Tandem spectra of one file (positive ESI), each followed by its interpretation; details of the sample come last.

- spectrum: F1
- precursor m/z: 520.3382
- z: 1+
#1 520.3400 254 (C26H51NO7P+ precursor)
#2 502.3297 114 (C26H49NO6P+ loss of H2O)
#3 337.2742 31
#4 258.1101 29
#5 184.0733 1000 (C5H15NO4P+)
#6 124.9998 15
#7 104.1068 464 (C5H14NO+)
END
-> Lipid: LPC 18:2 (C26H50NO7P, [M+H]+). Double-bond position and branching are not determined. RT = 6.9 min

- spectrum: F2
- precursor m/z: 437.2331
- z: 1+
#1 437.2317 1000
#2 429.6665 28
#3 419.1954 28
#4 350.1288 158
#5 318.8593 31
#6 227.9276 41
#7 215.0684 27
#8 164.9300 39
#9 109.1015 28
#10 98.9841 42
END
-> Unknown. RT = 3.4 min

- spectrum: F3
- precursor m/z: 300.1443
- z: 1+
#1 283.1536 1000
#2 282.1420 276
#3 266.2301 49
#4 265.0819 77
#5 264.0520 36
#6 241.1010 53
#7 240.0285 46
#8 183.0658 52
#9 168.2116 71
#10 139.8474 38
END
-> Unknown. RT = 3.8 min

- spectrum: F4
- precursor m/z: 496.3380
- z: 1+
#1 496.3397 280 (C24H51NO7P+ precursor)
#2 478.3294 111 (C24H49NO6P+ loss of H2O)
#3 313.2734 37
#4 258.1100 31
#5 184.0732 1000 (C5H15NO4P+)
#6 124.9998 12
#7 104.1068 486 (C5H14NO+)
END
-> Fragments are those of a lysophosphatidylcholine. Mass fits LPC 16:0, C24H50NO7P, as [M+H]+. RT = 7.6 min

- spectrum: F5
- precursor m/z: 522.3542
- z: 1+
#1 522.3556 282 (C26H53NO7P+ precursor)
#2 504.3452 120 (C26H51NO6P+ loss of H2O)
#3 445.2712 10
#4 339.2894 34
#5 258.1100 33
#6 184.0732 1000 (C5H15NO4P+)
#7 124.9998 13
#8 104.1068 465 (C5H14NO+)
END
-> lysophosphatidylcholine; LPC 18:1; C26H52NO7P; [M+H]+. RT = 7.7 min

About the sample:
Organism or sample type: Homo sapiens
Mass spectrometer: LTQ Velos ETD
Study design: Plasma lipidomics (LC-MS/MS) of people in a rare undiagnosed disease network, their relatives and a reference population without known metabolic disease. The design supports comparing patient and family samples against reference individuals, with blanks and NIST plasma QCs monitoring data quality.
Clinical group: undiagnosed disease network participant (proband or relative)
Method: LC-MS/MS lipidomics positive mode
Material: blood plasma
Dataset: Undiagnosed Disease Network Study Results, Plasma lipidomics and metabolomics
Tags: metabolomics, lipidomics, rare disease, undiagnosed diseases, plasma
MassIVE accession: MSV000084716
